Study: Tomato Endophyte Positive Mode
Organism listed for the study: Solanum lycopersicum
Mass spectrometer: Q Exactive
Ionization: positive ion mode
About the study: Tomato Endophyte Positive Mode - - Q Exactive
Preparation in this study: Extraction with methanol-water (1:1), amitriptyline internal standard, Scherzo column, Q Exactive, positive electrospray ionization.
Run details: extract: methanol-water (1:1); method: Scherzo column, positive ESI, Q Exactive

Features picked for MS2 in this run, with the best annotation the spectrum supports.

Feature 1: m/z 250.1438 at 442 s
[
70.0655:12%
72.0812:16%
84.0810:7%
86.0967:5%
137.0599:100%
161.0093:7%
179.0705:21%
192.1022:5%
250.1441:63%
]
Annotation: Ion formula C14H20NO3+; adduct and structure open.
Peak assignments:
- m/z 70.0655 C4H8N+
- m/z 72.0812 C4H10N+
- m/z 84.0810 C5H10N+
- m/z 86.0967 C5H12N+
- m/z 137.0599 C8H9O2+
- m/z 179.0705 C10H11O3+ loss of C4H9N
- m/z 192.1022 C11H14NO2+ loss of C3H6O
- m/z 250.1441 C14H20NO3+ precursor

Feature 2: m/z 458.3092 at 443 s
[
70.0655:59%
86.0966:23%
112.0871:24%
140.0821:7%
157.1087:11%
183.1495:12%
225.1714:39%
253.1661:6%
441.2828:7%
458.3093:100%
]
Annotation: Ion C20H40N7O5+, likely [M+H]+ of C20H39N7O5; structure open. Likely class: Polypeptides.
Peak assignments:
- m/z 70.0655 C4H8N+
- m/z 86.0966 C5H12N+
- m/z 112.0871 C5H10N3+
- m/z 140.0821 C6H10N3O+
- m/z 157.1087 C6H13N4O+
- m/z 183.1495 C10H19N2O+
- m/z 225.1714 C11H21N4O+
- m/z 253.1661 C12H21N4O2+
- m/z 441.2828 C20H37N6O5+ loss of NH3
- m/z 458.3093 C20H40N7O5+ precursor

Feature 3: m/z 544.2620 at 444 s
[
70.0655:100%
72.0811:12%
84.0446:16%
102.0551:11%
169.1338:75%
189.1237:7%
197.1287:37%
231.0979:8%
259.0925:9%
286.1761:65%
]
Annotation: Ion C23H38N5O10+, likely [M+H]+ of C23H37N5O10; structure open.
Ranked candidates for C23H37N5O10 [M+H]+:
- CC(NC(=O)C(NC(=O)C1CCCN1C(=O)C(CCC(=O)O)NC(=O)C(N)CCC(=O)O)C(C)C)C(=O)O (in silico) (0.12)
- not listed (0.88)
Peak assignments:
- m/z 70.0655 C4H8N+
- m/z 72.0811 C4H10N+
- m/z 84.0446 C4H6NO+
- m/z 102.0551 C4H8NO2+
- m/z 169.1338 C9H17N2O+
- m/z 189.1237 C8H17N2O3+
- m/z 197.1287 C10H17N2O2+
- m/z 231.0979 C9H15N2O5+
- m/z 259.0925 C10H15N2O6+
- m/z 286.1761 C13H24N3O4+
